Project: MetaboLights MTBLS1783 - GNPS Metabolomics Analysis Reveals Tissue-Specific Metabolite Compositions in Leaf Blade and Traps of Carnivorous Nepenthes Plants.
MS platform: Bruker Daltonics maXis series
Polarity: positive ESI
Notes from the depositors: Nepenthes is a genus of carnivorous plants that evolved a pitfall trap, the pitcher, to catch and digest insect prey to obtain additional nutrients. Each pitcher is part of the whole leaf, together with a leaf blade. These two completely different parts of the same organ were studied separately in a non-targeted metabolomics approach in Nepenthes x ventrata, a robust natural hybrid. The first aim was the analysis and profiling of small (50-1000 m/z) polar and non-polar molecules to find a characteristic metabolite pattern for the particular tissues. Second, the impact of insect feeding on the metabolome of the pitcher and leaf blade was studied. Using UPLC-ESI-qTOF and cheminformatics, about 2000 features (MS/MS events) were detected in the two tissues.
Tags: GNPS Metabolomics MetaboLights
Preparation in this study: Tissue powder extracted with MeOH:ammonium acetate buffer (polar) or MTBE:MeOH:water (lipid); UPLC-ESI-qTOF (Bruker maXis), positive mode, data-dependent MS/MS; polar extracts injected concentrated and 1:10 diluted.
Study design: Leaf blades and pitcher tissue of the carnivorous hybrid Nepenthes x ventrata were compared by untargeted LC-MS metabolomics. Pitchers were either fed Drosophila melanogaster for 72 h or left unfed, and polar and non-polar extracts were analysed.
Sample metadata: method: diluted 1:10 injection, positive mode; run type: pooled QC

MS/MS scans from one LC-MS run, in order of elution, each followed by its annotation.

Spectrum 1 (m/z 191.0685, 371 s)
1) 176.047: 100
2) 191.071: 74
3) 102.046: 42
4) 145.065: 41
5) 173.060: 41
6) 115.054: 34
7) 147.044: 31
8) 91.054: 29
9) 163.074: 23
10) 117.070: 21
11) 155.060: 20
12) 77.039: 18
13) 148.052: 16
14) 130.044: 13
Ion formula C11H11O3+; adduct and structure open. Confidence 1.00.
Assigned peaks: 77.039: C6H5+; 91.054: C7H7+; 102.046: C8H6+•; 115.054: C9H7+; 117.070: C9H9+; 145.065: C10H9O+; 147.044: C9H7O2+; 148.052: C9H8O2+•; 163.074: C10H11O2+; 173.060: C11H9O2+; 176.047: C10H8O3+•; 191.071: C11H11O3+ precursor

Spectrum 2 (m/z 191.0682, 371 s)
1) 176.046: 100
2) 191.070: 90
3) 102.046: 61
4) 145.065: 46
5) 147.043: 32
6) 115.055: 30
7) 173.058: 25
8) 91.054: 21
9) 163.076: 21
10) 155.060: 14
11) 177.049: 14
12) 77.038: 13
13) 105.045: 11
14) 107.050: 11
Ion formula C11H11O3+; adduct and structure open. Confidence 1.00.
Assigned peaks: 77.038: C6H5+; 91.054: C7H7+; 102.046: C8H6+•; 115.055: C9H7+; 145.065: C10H9O+; 147.043: C9H7O2+; 163.076: C10H11O2+; 173.058: C11H9O2+; 176.046: C10H8O3+•; 191.070: C11H11O3+ precursor

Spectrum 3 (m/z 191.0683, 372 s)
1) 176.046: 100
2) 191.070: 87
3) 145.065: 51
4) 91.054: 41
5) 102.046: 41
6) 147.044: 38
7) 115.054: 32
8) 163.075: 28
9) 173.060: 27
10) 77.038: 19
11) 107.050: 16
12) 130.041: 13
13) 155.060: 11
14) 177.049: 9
Ion formula C11H11O3+; adduct and structure open. Confidence 1.00.
Assigned peaks: 77.038: C6H5+; 91.054: C7H7+; 102.046: C8H6+•; 107.050: C7H7O+; 115.054: C9H7+; 130.041: C9H6O+•; 145.065: C10H9O+; 147.044: C9H7O2+; 163.075: C10H11O2+; 173.060: C11H9O2+; 176.046: C10H8O3+•; 191.070: C11H11O3+ precursor

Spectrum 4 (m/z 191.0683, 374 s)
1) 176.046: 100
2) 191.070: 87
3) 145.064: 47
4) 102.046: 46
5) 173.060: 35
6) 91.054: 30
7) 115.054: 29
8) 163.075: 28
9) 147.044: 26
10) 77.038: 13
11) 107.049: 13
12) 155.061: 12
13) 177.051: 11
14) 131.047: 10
Ion formula C11H11O3+; adduct and structure open. Confidence 1.00.
Assigned peaks: 77.038: C6H5+; 91.054: C7H7+; 102.046: C8H6+•; 107.049: C7H7O+; 115.054: C9H7+; 145.064: C10H9O+; 147.044: C9H7O2+; 163.075: C10H11O2+; 173.060: C11H9O2+; 176.046: C10H8O3+•; 191.070: C11H11O3+ precursor

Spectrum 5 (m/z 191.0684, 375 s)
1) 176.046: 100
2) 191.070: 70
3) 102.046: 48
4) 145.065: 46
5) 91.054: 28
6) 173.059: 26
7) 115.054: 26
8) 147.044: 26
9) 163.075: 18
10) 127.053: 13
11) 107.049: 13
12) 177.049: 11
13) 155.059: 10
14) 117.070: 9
Ion formula C11H11O3+; adduct and structure open. Confidence 1.00.
Assigned peaks: 91.054: C7H7+; 102.046: C8H6+•; 107.049: C7H7O+; 115.054: C9H7+; 117.070: C9H9+; 127.053: C10H7+; 145.065: C10H9O+; 147.044: C9H7O2+; 163.075: C10H11O2+; 173.059: C11H9O2+; 176.046: C10H8O3+•; 191.070: C11H11O3+ precursor

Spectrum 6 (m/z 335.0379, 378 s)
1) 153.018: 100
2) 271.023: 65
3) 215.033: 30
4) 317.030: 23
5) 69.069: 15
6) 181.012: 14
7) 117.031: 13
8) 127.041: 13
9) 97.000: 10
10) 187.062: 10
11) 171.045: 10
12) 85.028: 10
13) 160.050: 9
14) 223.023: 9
Likely formula C15H10O9 ([M+H]+, ion C15H11O9+). Confidence 0.92.
Assigned peaks: 85.028: C4H5O2+; 153.018: C7H5O4+; 181.012: C8H5O5+; 215.033: C12H7O4+; 223.023: C10H7O6+; 317.030: C15H9O8+

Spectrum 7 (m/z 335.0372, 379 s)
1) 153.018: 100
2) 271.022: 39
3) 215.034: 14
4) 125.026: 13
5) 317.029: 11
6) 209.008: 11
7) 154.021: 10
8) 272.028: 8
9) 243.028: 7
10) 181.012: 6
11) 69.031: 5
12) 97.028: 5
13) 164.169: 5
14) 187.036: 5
Likely formula C15H10O9 ([M+H]+, ion C15H11O9+). Confidence 0.95.
Assigned peaks: 97.028: C5H5O2+; 153.018: C7H5O4+; 181.012: C8H5O5+; 209.008: C9H5O6+; 215.034: C12H7O4+; 243.028: C13H7O5+; 317.029: C15H9O8+

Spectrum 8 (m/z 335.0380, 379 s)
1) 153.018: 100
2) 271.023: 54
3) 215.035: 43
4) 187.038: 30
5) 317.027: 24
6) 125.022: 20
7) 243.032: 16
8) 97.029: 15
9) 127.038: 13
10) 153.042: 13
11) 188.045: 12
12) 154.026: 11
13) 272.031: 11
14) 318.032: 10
Likely formula C15H10O9 ([M+H]+, ion C15H11O9+). Confidence 0.96.
Assigned peaks: 97.029: C5H5O2+; 125.022: C6H5O3+; 153.018: C7H5O4+; 154.026: C7H6O4+•; 187.038: C11H7O3+; 188.045: C11H8O3+•; 272.031: C14H8O6+•; 317.027: C15H9O8+

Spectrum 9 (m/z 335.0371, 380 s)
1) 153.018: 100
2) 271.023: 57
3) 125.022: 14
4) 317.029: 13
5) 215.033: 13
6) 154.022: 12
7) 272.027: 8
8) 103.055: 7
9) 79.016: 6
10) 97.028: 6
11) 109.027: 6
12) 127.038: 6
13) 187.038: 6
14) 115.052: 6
Likely formula C15H10O9 ([M+H]+, ion C15H11O9+). Confidence 0.97.
Assigned peaks: 97.028: C5H5O2+; 103.055: C8H7+; 125.022: C6H5O3+; 153.018: C7H5O4+; 187.038: C11H7O3+; 215.033: C12H7O4+; 317.029: C15H9O8+

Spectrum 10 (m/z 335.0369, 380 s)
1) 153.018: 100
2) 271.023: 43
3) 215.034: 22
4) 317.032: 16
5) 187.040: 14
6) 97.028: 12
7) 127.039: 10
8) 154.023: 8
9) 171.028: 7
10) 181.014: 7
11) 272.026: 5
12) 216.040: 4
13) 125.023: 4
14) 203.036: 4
Likely formula C15H10O9 ([M+H]+, ion C15H11O9+). Confidence 0.97.
Assigned peaks: 97.028: C5H5O2+; 153.018: C7H5O4+; 171.028: C7H7O5+; 181.014: C8H5O5+; 187.040: C11H7O3+; 215.034: C12H7O4+

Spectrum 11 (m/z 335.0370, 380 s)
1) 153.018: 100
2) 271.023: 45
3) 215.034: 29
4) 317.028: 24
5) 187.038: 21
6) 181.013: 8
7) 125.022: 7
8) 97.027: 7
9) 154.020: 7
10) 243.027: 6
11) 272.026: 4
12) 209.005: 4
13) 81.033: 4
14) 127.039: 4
Likely formula C15H10O9 ([M+H]+, ion C15H11O9+). Confidence 0.98.
Assigned peaks: 125.022: C6H5O3+; 153.018: C7H5O4+; 181.013: C8H5O5+; 187.038: C11H7O3+; 215.034: C12H7O4+; 243.027: C13H7O5+; 317.028: C15H9O8+

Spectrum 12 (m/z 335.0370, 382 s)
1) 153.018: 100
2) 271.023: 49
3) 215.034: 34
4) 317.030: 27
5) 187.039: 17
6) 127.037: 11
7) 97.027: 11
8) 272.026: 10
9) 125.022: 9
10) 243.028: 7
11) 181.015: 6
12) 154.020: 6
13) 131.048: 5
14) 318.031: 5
Likely formula C15H10O9 ([M+H]+, ion C15H11O9+). Confidence 0.99.
Assigned peaks: 97.027: C5H5O2+; 125.022: C6H5O3+; 131.048: C9H7O+; 153.018: C7H5O4+; 187.039: C11H7O3+; 215.034: C12H7O4+; 243.028: C13H7O5+; 317.030: C15H9O8+

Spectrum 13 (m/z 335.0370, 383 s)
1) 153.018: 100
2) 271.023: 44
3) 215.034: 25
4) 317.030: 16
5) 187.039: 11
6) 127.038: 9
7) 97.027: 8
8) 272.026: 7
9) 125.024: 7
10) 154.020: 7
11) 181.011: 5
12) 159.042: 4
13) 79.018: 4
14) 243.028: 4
Likely formula C15H10O9 ([M+H]+, ion C15H11O9+). Confidence 0.99.
Assigned peaks: 79.018: C5H3O+; 97.027: C5H5O2+; 125.024: C6H5O3+; 153.018: C7H5O4+; 159.042: C10H7O2+; 187.039: C11H7O3+; 215.034: C12H7O4+; 317.030: C15H9O8+

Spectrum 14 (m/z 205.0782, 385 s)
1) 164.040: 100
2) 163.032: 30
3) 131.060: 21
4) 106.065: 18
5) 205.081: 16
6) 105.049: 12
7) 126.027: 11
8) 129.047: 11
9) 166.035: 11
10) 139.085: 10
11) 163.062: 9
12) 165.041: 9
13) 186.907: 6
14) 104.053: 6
Likely formula C11H12N2S ([M+H]+, ion C11H13N2S+). Confidence 0.95.
Chance of each structure for C11H12N2S [M+H]+: 6-methyl-2-prop-2-enylsulfanyl-1H-benzimidazole, C=CCSc1nc2ccc(C)cc2[nH]1: 0.38; 4-methyl-2-prop-2-enylsulfanyl-1H-benzimidazole, C=CCSc1nc2c(C)cccc2[nH]1: 0.04; none of these: 0.58
Assigned peaks: 105.049: C3H9N2S+; 106.065: C7H8N+; 129.047: C5H9N2S+; 131.060: C8H7N2+; 163.032: C8H7N2S+; 164.040: C8H8N2S+•; 205.081: C11H13N2S+ precursor

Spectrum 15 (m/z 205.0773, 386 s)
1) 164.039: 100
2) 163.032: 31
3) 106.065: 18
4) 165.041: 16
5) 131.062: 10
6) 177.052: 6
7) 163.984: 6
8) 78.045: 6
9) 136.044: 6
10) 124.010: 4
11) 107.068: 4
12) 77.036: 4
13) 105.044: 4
Likely formula C11H12N2S ([M+H]+, ion C11H13N2S+). Confidence 0.97.
Chance of each structure for C11H12N2S [M+H]+: 6-methyl-2-prop-2-enylsulfanyl-1H-benzimidazole, C=CCSc1nc2ccc(C)cc2[nH]1: 0.38; 4-methyl-2-prop-2-enylsulfanyl-1H-benzimidazole, C=CCSc1nc2c(C)cccc2[nH]1: 0.04; none of these: 0.58
Assigned peaks: 106.065: C7H8N+; 163.032: C8H7N2S+; 164.039: C8H8N2S+•

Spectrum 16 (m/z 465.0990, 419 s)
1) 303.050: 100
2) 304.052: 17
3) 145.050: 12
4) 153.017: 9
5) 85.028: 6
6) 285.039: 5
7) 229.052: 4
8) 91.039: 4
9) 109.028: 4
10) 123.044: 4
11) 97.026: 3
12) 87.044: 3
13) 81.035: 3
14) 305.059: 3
[M+H]+ of C21H20O12. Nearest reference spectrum Hyperoside, O=c1c(OC2OC(CO)C(O)C(O)C2O)c(-c2ccc(O)c(O)c2)oc2cc(O)cc(O)c12; the fit is partial, so an isomer is as likely. Alternative with the same formula: Isoquercitroside (O=c1c(OC2OC(C(O)CO)C(O)C2O)c(-c2ccc(O)c(O)c2)oc2cc(O)cc(O)c12). Class: Phenylpropanoids and polyketides > Flavonoids.
Assigned peaks: 91.039: C3H7O3+; 153.017: C7H5O4+; 285.039: C15H9O6+; 303.050: C15H11O7+

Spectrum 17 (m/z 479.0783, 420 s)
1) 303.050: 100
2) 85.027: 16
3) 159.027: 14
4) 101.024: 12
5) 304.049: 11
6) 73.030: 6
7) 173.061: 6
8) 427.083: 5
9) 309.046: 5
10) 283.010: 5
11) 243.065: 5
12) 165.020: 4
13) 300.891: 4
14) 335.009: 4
C21H18O13, [M+H]+: Quercetin-3-O-glucuronide or an isomer (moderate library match). O=C(O)C1OC(Oc2c(-c3ccc(O)c(O)c3)oc3cc(O)cc(O)c3c2=O)C(O)C(O)C1O. (Flavonoids).
Assigned peaks: 85.027: C4H5O2+; 159.027: C6H7O5+; 303.050: C15H11O7+

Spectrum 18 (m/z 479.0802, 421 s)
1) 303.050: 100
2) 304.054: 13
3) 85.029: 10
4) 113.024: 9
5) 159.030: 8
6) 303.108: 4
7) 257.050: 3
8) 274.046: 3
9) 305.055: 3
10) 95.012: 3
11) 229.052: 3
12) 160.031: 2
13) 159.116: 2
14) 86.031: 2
Tentative: Quercetin-3-O-glucuronide (C21H18O13, [M+H]+), O=C(O)C1OC(Oc2c(-c3ccc(O)c(O)c3)oc3cc(O)cc(O)c3c2=O)C(O)C(O)C1O, or a close isomer. Class: Phenylpropanoids and polyketides / Flavonoids.
Assigned peaks: 85.029: C4H5O2+; 95.012: C5H3O2+; 113.024: C5H5O3+; 303.050: C15H11O7+

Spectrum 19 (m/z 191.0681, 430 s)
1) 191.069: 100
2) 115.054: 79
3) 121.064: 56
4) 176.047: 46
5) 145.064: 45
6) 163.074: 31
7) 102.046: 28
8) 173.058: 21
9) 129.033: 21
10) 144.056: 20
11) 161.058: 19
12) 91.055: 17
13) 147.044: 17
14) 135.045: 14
Ion formula probably C11H11O3+. Confidence 0.87.
Assigned peaks: 91.055: C7H7+; 102.046: C8H6+•; 115.054: C9H7+; 121.064: C8H9O+; 129.033: C9H5O+; 144.056: C10H8O+•; 145.064: C10H9O+; 147.044: C9H7O2+; 161.058: C10H9O2+; 163.074: C10H11O2+; 173.058: C11H9O2+; 176.047: C10H8O3+•; 191.069: C11H11O3+ precursor

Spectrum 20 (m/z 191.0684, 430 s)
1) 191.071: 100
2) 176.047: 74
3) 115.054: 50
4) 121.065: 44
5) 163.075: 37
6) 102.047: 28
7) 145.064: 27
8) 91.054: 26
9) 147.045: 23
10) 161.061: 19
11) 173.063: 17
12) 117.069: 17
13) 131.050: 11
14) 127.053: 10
Likely formula C11H10O3 ([M+H]+, ion C11H11O3+). Confidence 0.92.
Assigned peaks: 91.054: C7H7+; 102.047: C8H6+•; 115.054: C9H7+; 117.069: C9H9+; 121.065: C8H9O+; 127.053: C10H7+; 131.050: C9H7O+; 145.064: C10H9O+; 147.045: C9H7O2+; 163.075: C10H11O2+; 176.047: C10H8O3+•; 191.071: C11H11O3+ precursor

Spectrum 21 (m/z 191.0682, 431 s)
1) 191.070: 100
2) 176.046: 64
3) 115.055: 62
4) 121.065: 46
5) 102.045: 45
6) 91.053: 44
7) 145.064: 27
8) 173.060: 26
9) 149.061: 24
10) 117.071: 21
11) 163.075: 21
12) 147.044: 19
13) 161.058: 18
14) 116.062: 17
Ion formula C11H11O3+; adduct and structure open. Confidence 1.00.
Assigned peaks: 91.053: C7H7+; 102.045: C8H6+•; 115.055: C9H7+; 116.062: C9H8+•; 117.071: C9H9+; 121.065: C8H9O+; 145.064: C10H9O+; 147.044: C9H7O2+; 161.058: C10H9O2+; 163.075: C10H11O2+; 173.060: C11H9O2+; 176.046: C10H8O3+•; 191.070: C11H11O3+ precursor

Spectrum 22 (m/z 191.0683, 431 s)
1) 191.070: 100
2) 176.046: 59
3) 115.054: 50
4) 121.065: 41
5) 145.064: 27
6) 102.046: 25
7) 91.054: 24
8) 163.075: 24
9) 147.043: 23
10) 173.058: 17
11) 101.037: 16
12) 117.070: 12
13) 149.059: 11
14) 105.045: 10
Ion formula C11H11O3+; adduct and structure open. Confidence 1.00.
Assigned peaks: 91.054: C7H7+; 101.037: C8H5+; 102.046: C8H6+•; 115.054: C9H7+; 117.070: C9H9+; 121.065: C8H9O+; 145.064: C10H9O+; 147.043: C9H7O2+; 149.059: C9H9O2+; 163.075: C10H11O2+; 173.058: C11H9O2+; 176.046: C10H8O3+•; 191.070: C11H11O3+ precursor

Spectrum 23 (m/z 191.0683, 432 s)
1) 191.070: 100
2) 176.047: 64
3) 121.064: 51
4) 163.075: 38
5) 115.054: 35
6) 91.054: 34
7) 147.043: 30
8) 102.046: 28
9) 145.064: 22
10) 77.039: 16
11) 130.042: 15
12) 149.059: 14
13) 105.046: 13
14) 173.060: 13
Ion formula C11H11O3+; adduct and structure open. Confidence 1.00.
Assigned peaks: 77.039: C6H5+; 91.054: C7H7+; 102.046: C8H6+•; 115.054: C9H7+; 121.064: C8H9O+; 130.042: C9H6O+•; 145.064: C10H9O+; 147.043: C9H7O2+; 149.059: C9H9O2+; 163.075: C10H11O2+; 173.060: C11H9O2+; 176.047: C10H8O3+•; 191.070: C11H11O3+ precursor

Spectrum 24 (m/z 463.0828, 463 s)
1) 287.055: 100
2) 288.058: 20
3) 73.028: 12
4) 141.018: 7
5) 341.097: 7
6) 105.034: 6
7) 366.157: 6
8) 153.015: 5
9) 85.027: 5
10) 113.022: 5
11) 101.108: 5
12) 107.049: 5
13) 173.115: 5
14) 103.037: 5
Ion formula C21H19O12+; adduct and structure open. Likely class: Flavonoids. Confidence 0.99.
Chance of each structure: O=C(O)C1OC(Oc2cc3c(O)cc(O)cc3[o+]c2-c2ccc(O)c(O)c2)C(O)C(O)C1O as [M]+: 0.10; O=C(O)C1OC(Oc2cc(O)c3cc(O)c(-c4ccc(O)c(O)c4)[o+]c3c2)C(O)C(O)C1O as [M]+: 0.05; Luteolin 7-glucuronide, O=C(O)C1OC(Oc2cc(O)c3c(=O)cc(-c4ccc(O)c(O)c4)oc3c2)C(O)C(O)C1O as [M+H]+: 0.04; none of these: 0.81
Assigned peaks: 73.028: C3H5O2+; 85.027: C4H5O2+; 105.034: C7H5O+; 107.049: C7H7O+; 113.022: C5H5O3+; 141.018: C6H5O4+; 287.055: C15H11O6+

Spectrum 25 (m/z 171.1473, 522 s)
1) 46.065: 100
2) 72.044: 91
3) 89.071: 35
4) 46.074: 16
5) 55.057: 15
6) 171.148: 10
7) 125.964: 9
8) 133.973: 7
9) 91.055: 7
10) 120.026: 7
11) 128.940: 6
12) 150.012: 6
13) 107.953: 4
Likely formula C9H18N2O ([M+H]+, ion C9H19N2O+). Likely class: Organic carbonic acids and derivatives. Confidence 0.97.
Chance of each structure for C9H18N2O [M+H]+: 3-Cyclohexyl-1,1-dimethylurea, CN(C)C(=O)NC1CCCCC1: 0.38; none of these: 0.62
Assigned peaks: 46.065: C2H8N+; 72.044: C3H6NO+; 89.071: C3H9N2O+; 91.055: C7H7+; 171.148: C9H19N2O+ precursor

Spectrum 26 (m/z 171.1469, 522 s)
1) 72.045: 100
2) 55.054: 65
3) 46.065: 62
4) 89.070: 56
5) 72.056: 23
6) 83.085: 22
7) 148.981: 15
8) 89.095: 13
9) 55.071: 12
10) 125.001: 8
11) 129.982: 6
Likely formula C9H18N2O ([M+H]+, ion C9H19N2O+). Likely class: Organic carbonic acids and derivatives. Confidence 0.96.
Chance of each structure for C9H18N2O [M+H]+: 3-Cyclohexyl-1,1-dimethylurea, CN(C)C(=O)NC1CCCCC1: 0.38; none of these: 0.62
Assigned peaks: 46.065: C2H8N+; 55.054: C4H7+; 72.045: C3H6NO+; 83.085: C6H11+; 89.070: C3H9N2O+; 89.095: C5H13O+

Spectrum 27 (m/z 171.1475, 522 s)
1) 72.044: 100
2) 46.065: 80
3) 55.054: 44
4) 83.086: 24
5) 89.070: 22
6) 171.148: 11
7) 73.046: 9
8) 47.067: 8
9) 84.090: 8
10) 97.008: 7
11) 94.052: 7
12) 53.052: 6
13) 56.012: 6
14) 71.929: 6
Likely formula C9H18N2O ([M+H]+, ion C9H19N2O+). Likely class: Organic carbonic acids and derivatives. Confidence 0.95.
Chance of each structure for C9H18N2O [M+H]+: 3-Cyclohexyl-1,1-dimethylurea, CN(C)C(=O)NC1CCCCC1: 0.37; none of these: 0.63
Assigned peaks: 46.065: C2H8N+; 55.054: C4H7+; 56.012: C2H2NO+; 72.044: C3H6NO+; 83.086: C6H11+; 89.070: C3H9N2O+; 171.148: C9H19N2O+ precursor

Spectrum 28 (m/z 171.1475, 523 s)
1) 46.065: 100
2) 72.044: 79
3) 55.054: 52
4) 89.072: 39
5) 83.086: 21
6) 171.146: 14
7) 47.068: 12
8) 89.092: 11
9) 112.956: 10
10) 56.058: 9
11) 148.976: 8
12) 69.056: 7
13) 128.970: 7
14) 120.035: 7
Likely formula C9H18N2O ([M+H]+, ion C9H19N2O+). Likely class: Organic carbonic acids and derivatives. Confidence 0.95.
Chance of each structure for C9H18N2O [M+H]+: 3-Cyclohexyl-1,1-dimethylurea, CN(C)C(=O)NC1CCCCC1: 0.37; none of these: 0.63
Assigned peaks: 46.065: C2H8N+; 55.054: C4H7+; 72.044: C3H6NO+; 83.086: C6H11+; 89.072: C3H9N2O+

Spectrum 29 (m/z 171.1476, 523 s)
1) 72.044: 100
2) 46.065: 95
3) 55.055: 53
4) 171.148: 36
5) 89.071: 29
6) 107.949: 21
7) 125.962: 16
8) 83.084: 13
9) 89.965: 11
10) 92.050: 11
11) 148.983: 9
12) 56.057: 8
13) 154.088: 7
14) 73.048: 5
Likely formula C9H18N2O ([M+H]+, ion C9H19N2O+). Likely class: Organic carbonic acids and derivatives. Confidence 0.95.
Chance of each structure for C9H18N2O [M+H]+: 3-Cyclohexyl-1,1-dimethylurea, CN(C)C(=O)NC1CCCCC1: 0.37; none of these: 0.63
Assigned peaks: 46.065: C2H8N+; 55.055: C4H7+; 72.044: C3H6NO+; 83.084: C6H11+; 89.071: C3H9N2O+; 92.050: C6H6N+; 171.148: C9H19N2O+ precursor

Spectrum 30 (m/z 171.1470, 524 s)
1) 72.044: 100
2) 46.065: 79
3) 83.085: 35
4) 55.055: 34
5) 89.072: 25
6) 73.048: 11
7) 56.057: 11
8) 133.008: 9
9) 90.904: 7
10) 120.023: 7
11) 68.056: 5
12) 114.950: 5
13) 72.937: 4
Likely formula C9H18N2O ([M+H]+, ion C9H19N2O+). Likely class: Organic carbonic acids and derivatives. Confidence 0.95.
Chance of each structure for C9H18N2O [M+H]+: 3-Cyclohexyl-1,1-dimethylurea, CN(C)C(=O)NC1CCCCC1: 0.38; none of these: 0.62
Assigned peaks: 46.065: C2H8N+; 55.055: C4H7+; 72.044: C3H6NO+; 83.085: C6H11+

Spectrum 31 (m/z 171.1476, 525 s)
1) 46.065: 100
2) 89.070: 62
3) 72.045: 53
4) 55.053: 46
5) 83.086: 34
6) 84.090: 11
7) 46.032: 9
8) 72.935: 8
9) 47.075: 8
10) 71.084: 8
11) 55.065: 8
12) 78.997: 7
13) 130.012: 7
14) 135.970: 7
Likely formula C9H18N2O ([M+H]+, ion C9H19N2O+). Likely class: Organic carbonic acids and derivatives. Confidence 0.94.
Chance of each structure for C9H18N2O [M+H]+: 3-Cyclohexyl-1,1-dimethylurea, CN(C)C(=O)NC1CCCCC1: 0.37; none of these: 0.63
Assigned peaks: 46.065: C2H8N+; 55.053: C4H7+; 71.084: C5H11+; 72.045: C3H6NO+; 83.086: C6H11+; 89.070: C3H9N2O+

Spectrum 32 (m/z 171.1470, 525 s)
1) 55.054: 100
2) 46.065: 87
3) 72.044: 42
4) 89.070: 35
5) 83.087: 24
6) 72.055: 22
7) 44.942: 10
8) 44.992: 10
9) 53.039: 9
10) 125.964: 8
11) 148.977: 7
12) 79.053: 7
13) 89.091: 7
Likely formula C9H18N2O ([M+H]+, ion C9H19N2O+). Likely class: Organic carbonic acids and derivatives. Confidence 0.95.
Chance of each structure for C9H18N2O [M+H]+: 3-Cyclohexyl-1,1-dimethylurea, CN(C)C(=O)NC1CCCCC1: 0.37; none of these: 0.63
Assigned peaks: 46.065: C2H8N+; 53.039: C4H5+; 55.054: C4H7+; 72.044: C3H6NO+; 79.053: C6H7+; 89.070: C3H9N2O+

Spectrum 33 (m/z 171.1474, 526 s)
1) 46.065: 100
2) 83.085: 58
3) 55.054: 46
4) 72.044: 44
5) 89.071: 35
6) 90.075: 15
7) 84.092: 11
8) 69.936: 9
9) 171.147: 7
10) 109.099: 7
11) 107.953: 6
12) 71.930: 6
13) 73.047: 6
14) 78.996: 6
Likely formula C9H18N2O ([M+H]+, ion C9H19N2O+). Likely class: Organic carbonic acids and derivatives. Confidence 0.94.
Chance of each structure for C9H18N2O [M+H]+: 3-Cyclohexyl-1,1-dimethylurea, CN(C)C(=O)NC1CCCCC1: 0.37; none of these: 0.63
Assigned peaks: 46.065: C2H8N+; 55.054: C4H7+; 72.044: C3H6NO+; 83.085: C6H11+; 89.071: C3H9N2O+; 171.147: C9H19N2O+ precursor
